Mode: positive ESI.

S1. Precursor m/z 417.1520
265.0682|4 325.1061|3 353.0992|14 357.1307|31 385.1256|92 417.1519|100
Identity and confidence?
Ion C20H26NaO8+, likely [M+Na]+ of C20H26O8; structure open. Likely class: Phenols. It comes off at 5.9 min.
Peak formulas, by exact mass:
265.0682 C11H14NaO6+
357.1307 C18H22NaO6+
385.1256 C19H22NaO7+
417.1519 C20H26NaO8+ precursor

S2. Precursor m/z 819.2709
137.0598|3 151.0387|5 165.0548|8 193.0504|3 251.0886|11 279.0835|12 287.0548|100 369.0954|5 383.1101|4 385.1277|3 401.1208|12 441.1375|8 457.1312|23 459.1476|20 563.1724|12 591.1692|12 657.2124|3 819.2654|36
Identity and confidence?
Unassigned. It comes off at 5.9 min.

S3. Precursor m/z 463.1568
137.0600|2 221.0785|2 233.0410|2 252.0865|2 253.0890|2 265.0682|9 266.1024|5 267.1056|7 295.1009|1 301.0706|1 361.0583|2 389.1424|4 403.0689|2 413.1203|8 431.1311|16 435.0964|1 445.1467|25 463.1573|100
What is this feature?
Ion C21H28NaO10+, likely [M+Na]+ of C21H28O10; structure open. It comes off at 6.1 min.
Peak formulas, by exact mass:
221.0785 C10H14NaO4+
265.0682 C11H14NaO6+
295.1009 C9H20NaO9+
431.1311 C20H24NaO9+
445.1467 C21H26NaO9+
463.1573 C21H28NaO10+ precursor

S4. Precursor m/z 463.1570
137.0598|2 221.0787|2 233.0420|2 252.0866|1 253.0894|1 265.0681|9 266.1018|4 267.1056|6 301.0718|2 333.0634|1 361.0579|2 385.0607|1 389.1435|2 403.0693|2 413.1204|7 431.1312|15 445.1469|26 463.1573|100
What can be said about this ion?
Ion C21H28NaO10+, likely [M+Na]+ of C21H28O10; structure open. It comes off at 6.0 min.
Peak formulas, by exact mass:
221.0787 C10H14NaO4+
233.0420 C10H10NaO5+
265.0681 C11H14NaO6+
389.1435 C17H25O10+
431.1312 C20H24NaO9+
445.1469 C21H26NaO9+
463.1573 C21H28NaO10+ precursor

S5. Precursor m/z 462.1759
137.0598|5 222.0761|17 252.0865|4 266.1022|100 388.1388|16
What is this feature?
Composition C23H28NO9+; not identified further. It comes off at 5.9 min.
Peak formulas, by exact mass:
222.0761 C11H12NO4+
252.0865 C12H14NO5+
266.1022 C13H16NO5+
388.1388 C20H22NO7+

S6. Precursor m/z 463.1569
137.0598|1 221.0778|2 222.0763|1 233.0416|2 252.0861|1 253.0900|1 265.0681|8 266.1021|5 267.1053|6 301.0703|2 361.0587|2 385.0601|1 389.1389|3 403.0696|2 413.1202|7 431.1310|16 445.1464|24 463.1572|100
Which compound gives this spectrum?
Ion C21H28NaO10+, likely [M+Na]+ of C21H28O10; structure open. It comes off at 6.0 min.
Peak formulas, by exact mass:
221.0778 C10H14NaO4+
233.0416 C10H10NaO5+
265.0681 C11H14NaO6+
431.1310 C20H24NaO9+
445.1464 C21H26NaO9+
463.1572 C21H28NaO10+ precursor

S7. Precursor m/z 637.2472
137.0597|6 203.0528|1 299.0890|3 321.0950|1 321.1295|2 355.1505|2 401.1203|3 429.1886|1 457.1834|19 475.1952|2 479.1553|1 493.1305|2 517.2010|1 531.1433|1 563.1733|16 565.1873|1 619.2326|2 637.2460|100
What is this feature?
Ion C29H42NaO14+, likely [M+Na]+ of C29H42O14; structure open. It comes off at 6.2 min.
Peak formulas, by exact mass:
203.0528 C6H12NaO6+
299.0890 C15H16NaO5+
321.0950 C14H18NaO7+
355.1505 C19H24NaO5+
401.1203 C19H22NaO8+
429.1886 C22H30NaO7+
457.1834 C23H30NaO8+
475.1952 C25H31O9+
479.1553 C23H27O11+
493.1305 C21H26NaO12+
563.1733 C25H32NaO13+
637.2460 C29H42NaO14+ precursor

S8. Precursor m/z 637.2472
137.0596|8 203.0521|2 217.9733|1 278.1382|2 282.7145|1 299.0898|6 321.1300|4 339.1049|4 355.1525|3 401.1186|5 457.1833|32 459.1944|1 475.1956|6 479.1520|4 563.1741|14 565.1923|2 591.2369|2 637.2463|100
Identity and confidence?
Ion C29H42NaO14+, likely [M+Na]+ of C29H42O14; structure open. It comes off at 6.0 min.
Peak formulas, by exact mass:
203.0521 C6H12NaO6+
299.0898 C15H16NaO5+
321.1300 C15H22NaO6+
339.1049 C14H20NaO8+
355.1525 C19H24NaO5+
457.1833 C23H30NaO8+
475.1956 C25H31O9+
479.1520 C21H28NaO11+
563.1741 C25H32NaO13+
637.2463 C29H42NaO14+ precursor

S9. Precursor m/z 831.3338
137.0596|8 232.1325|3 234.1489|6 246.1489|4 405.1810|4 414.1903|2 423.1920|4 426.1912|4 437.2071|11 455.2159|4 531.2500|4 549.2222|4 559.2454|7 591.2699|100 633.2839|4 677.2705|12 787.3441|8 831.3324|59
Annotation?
No annotation. It comes off at 5.9 min.

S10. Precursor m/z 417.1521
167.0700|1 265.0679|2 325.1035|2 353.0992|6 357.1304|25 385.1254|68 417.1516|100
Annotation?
Ion C20H26NaO8+, likely [M+Na]+ of C20H26O8; structure open. It comes off at 6.1 min.
Peak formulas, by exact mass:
357.1304 C18H22NaO6+
385.1254 C19H22NaO7+
417.1516 C20H26NaO8+ precursor

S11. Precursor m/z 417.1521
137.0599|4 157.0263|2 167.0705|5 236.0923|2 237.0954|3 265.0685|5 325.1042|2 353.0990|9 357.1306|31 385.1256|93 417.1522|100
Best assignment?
Ion C20H26NaO8+, likely [M+Na]+ of C20H26O8; structure open. Likely class: Phenols. It comes off at 6.0 min.
Peak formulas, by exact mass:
167.0705 C9H11O3+
265.0685 C11H14NaO6+
357.1306 C18H22NaO6+
385.1256 C19H22NaO7+
417.1522 C20H26NaO8+ precursor

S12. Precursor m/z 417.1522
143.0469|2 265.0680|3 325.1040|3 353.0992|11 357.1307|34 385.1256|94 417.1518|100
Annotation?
Ion C20H26NaO8+, likely [M+Na]+ of C20H26O8; structure open. It comes off at 5.9 min.
Peak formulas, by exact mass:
357.1307 C18H22NaO6+
385.1256 C19H22NaO7+
417.1518 C20H26NaO8+ precursor

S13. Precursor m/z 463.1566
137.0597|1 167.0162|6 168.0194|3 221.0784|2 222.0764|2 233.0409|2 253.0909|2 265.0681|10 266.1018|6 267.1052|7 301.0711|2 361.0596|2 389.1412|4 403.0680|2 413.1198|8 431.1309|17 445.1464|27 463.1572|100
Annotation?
Ion C21H28NaO10+, likely [M+Na]+ of C21H28O10; structure open. It comes off at 6.1 min.
Peak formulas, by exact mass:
221.0784 C10H14NaO4+
253.0909 C9H17O8+
265.0681 C11H14NaO6+
431.1309 C20H24NaO9+
445.1464 C21H26NaO9+
463.1572 C21H28NaO10+ precursor

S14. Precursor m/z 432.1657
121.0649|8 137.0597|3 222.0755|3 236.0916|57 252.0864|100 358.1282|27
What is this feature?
Ion formula probably C22H26NO8+. It comes off at 6.1 min.
Peak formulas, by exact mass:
121.0649 C8H9O+
236.0916 C12H14NO4+
252.0864 C12H14NO5+
358.1282 C19H20NO6+

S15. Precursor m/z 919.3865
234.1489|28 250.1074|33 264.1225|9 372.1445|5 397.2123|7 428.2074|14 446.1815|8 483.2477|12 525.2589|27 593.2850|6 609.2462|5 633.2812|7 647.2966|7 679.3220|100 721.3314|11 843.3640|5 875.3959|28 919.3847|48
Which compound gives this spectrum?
No confident match or formula. It comes off at 5.9 min.

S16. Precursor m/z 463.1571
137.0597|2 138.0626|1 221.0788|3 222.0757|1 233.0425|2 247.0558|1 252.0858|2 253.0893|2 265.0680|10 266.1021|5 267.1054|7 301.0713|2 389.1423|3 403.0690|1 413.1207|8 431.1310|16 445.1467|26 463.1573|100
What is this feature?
Ion C21H28NaO10+, likely [M+Na]+ of C21H28O10; structure open. It comes off at 6.1 min.
Peak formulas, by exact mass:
221.0788 C10H14NaO4+
233.0425 C10H10NaO5+
265.0680 C11H14NaO6+
431.1310 C20H24NaO9+
445.1467 C21H26NaO9+
463.1573 C21H28NaO10+ precursor

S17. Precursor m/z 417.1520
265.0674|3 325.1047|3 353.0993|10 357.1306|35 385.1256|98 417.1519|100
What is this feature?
Ion C20H26NaO8+, likely [M+Na]+ of C20H26O8; structure open. Likely class: Phenols. It comes off at 6.0 min.
Peak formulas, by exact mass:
357.1306 C18H22NaO6+
385.1256 C19H22NaO7+
417.1519 C20H26NaO8+ precursor

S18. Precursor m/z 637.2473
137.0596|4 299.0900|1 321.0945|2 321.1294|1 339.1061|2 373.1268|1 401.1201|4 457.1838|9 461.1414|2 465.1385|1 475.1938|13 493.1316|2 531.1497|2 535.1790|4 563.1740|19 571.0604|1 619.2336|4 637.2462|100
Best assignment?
Ion C29H42NaO14+, likely [M+Na]+ of C29H42O14; structure open. Likely class: Prenol lipids. It comes off at 6.0 min.
Peak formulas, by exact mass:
321.0945 C14H18NaO7+
373.1268 C18H22NaO7+
401.1201 C19H22NaO8+
457.1838 C23H30NaO8+
461.1414 C21H26NaO10+
465.1385 C22H25O11+
475.1938 C23H32NaO9+
493.1316 C21H26NaO12+
535.1790 C24H32NaO12+
563.1740 C25H32NaO13+
637.2462 C29H42NaO14+ precursor

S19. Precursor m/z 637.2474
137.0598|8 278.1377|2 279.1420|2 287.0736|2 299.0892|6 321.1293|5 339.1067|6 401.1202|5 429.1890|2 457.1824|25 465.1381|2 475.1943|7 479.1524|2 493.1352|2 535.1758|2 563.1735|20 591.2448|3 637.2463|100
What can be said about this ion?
Ion C29H42NaO14+, likely [M+Na]+ of C29H42O14; structure open. It comes off at 6.0 min.
Peak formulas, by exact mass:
287.0736 C10H16NaO8+
299.0892 C15H16NaO5+
339.1067 C16H19O8+
401.1202 C19H22NaO8+
429.1890 C22H30NaO7+
457.1824 C23H30NaO8+
465.1381 C22H25O11+
475.1943 C23H32NaO9+
479.1524 C21H28NaO11+
563.1735 C25H32NaO13+
637.2463 C29H42NaO14+ precursor

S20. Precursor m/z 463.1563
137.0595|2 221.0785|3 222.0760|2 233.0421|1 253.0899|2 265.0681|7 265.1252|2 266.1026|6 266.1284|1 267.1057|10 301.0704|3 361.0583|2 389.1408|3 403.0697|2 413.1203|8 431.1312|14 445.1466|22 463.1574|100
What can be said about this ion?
Ion C21H28NaO10+, likely [M+Na]+ of C21H28O10; structure open. It comes off at 6.0 min.
Peak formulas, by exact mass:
221.0785 C10H14NaO4+
233.0421 C10H10NaO5+
265.0681 C11H14NaO6+
431.1312 C20H24NaO9+
445.1466 C21H26NaO9+
463.1574 C21H28NaO10+ precursor

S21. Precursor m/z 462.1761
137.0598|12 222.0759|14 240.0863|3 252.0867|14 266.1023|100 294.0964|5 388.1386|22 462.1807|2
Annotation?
Composition C23H28NO9+; not identified further. It comes off at 6.0 min.
Peak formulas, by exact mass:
222.0759 C11H12NO4+
252.0867 C12H14NO5+
266.1023 C13H16NO5+
294.0964 C14H16NO6+
388.1386 C20H22NO7+
462.1807 C23H28NO9+ precursor

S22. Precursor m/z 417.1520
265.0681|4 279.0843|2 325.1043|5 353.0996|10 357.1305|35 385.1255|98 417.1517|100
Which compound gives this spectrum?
Ion C20H26NaO8+, likely [M+Na]+ of C20H26O8; structure open. It comes off at 6.1 min.
Peak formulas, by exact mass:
325.1043 C17H18NaO5+
357.1305 C18H22NaO6+
385.1255 C19H22NaO7+
417.1517 C20H26NaO8+ precursor

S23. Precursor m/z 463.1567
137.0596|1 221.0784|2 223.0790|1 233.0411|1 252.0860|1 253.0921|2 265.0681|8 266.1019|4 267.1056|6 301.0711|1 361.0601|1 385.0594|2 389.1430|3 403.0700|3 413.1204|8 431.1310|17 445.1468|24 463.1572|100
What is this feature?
Ion C21H28NaO10+, likely [M+Na]+ of C21H28O10; structure open. It comes off at 6.1 min.
Peak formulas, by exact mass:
221.0784 C10H14NaO4+
233.0411 C10H10NaO5+
253.0921 C9H17O8+
265.0681 C11H14NaO6+
389.1430 C17H25O10+
431.1310 C20H24NaO9+
445.1468 C21H26NaO9+
463.1572 C21H28NaO10+ precursor

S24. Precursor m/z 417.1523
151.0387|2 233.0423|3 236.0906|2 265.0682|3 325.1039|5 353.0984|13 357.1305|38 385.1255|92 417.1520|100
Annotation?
Ion C20H26NaO8+, likely [M+Na]+ of C20H26O8; structure open. Likely class: Phenols. It comes off at 6.1 min.
Peak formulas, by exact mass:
325.1039 C17H18NaO5+
357.1305 C18H22NaO6+
385.1255 C19H22NaO7+
417.1520 C20H26NaO8+ precursor

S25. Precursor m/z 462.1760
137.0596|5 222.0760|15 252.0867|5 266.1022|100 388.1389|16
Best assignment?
Composition C23H28NO9+; not identified further. It comes off at 5.9 min.
Peak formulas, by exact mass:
222.0760 C11H12NO4+
252.0867 C12H14NO5+
266.1022 C13H16NO5+
388.1389 C20H22NO7+

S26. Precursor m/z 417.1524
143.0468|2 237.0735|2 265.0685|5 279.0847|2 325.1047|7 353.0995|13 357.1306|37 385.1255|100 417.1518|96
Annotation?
Ion C20H26NaO8+, likely [M+Na]+ of C20H26O8; structure open. Likely class: Phenols. It comes off at 6.1 min.
Peak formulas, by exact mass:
265.0685 C11H14NaO6+
325.1047 C17H18NaO5+
357.1306 C18H22NaO6+
385.1255 C19H22NaO7+
417.1518 C20H26NaO8+ precursor

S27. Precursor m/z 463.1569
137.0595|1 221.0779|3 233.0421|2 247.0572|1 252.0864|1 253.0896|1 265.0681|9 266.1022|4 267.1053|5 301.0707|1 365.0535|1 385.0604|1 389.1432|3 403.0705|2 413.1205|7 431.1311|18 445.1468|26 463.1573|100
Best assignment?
Ion C21H28NaO10+, likely [M+Na]+ of C21H28O10; structure open. It comes off at 6.1 min.
Peak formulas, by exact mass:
221.0779 C10H14NaO4+
233.0421 C10H10NaO5+
265.0681 C11H14NaO6+
389.1432 C17H25O10+
431.1311 C20H24NaO9+
445.1468 C21H26NaO9+
463.1573 C21H28NaO10+ precursor

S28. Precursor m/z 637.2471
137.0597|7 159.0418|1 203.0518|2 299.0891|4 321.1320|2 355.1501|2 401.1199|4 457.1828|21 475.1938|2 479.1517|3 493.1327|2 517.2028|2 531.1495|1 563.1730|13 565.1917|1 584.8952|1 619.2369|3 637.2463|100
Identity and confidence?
Ion C29H42NaO14+, likely [M+Na]+ of C29H42O14; structure open. It comes off at 6.1 min.
Peak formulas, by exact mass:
159.0418 C8H8NaO2+
203.0518 C6H12NaO6+
299.0891 C15H16NaO5+
401.1199 C19H22NaO8+
457.1828 C23H30NaO8+
475.1938 C23H32NaO9+
479.1517 C21H28NaO11+
493.1327 C21H26NaO12+
563.1730 C25H32NaO13+
619.2369 C29H40NaO13+
637.2463 C29H42NaO14+ precursor

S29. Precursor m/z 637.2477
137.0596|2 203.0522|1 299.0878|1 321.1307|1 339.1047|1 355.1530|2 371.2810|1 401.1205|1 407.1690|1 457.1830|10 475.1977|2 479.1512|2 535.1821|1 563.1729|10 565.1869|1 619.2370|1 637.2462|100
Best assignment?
Ion C29H42NaO14+, likely [M+Na]+ of C29H42O14; structure open. It comes off at 6.1 min.
Peak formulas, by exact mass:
203.0522 C6H12NaO6+
321.1307 C15H22NaO6+
339.1047 C14H20NaO8+
355.1530 C21H23O5+
401.1205 C19H22NaO8+
407.1690 C21H27O8+
457.1830 C23H30NaO8+
479.1512 C21H28NaO11+
535.1821 C26H31O12+
563.1729 C25H32NaO13+
619.2370 C29H40NaO13+
637.2462 C29H42NaO14+ precursor

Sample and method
Sample origin: Olea europaea
MS platform: Orbitrap Fusion
Study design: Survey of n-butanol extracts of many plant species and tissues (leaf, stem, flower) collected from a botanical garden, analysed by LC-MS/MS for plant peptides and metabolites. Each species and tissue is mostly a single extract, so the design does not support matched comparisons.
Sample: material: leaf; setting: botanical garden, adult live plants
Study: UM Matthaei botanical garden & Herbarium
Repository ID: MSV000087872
